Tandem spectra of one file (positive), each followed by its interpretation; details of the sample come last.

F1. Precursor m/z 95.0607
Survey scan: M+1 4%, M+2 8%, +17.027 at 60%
54.035 14 C3H4N+ (C2H3N lost)
55.055 13 C4H7+ (CN2 lost)
67.055 119
68.050 161 C4H6N+ (HCN lost)
93.070 29
95.061 999 C5H7N2+ (precursor)
Result: Likely formula C5H6N2 ([M+H]+, ion C5H7N2+). It comes off at 807 s. Collision energy 35.
Candidates for C5H6N2 [M+H]+, with the chance of each: 2-methylpyrazine, Cc1cnccn1, p=21%; something else, p=79%

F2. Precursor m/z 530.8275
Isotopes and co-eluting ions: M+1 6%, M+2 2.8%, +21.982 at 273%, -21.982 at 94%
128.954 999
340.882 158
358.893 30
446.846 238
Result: Unknown. It comes off at 933 s. Collision energy 35.

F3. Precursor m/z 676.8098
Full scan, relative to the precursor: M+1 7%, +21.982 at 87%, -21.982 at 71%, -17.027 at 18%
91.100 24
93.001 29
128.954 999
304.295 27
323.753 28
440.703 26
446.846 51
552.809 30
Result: Not annotated. It comes off at 940 s. Collision energy 35.

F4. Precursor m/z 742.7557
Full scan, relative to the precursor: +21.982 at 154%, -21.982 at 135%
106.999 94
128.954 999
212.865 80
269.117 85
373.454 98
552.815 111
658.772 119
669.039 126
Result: No confident match or formula. It comes off at 943 s. Collision energy 35.

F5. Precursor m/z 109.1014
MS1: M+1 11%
67.055 693 C5H7+ (C3H6 lost)
81.071 169 C6H9+ (C2H4 lost)
109.101 999 C8H13+ (precursor)
Result: The ion is C8H13+. It comes off at 967 s. Collision energy 35.

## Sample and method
Source: Homo sapiens
Instrument: Thermo Q Exactive Orbitrap
Time: day 3
Material: primary NK cells from blood
Treatment: IL-2 and IL-15 stimulation
Study: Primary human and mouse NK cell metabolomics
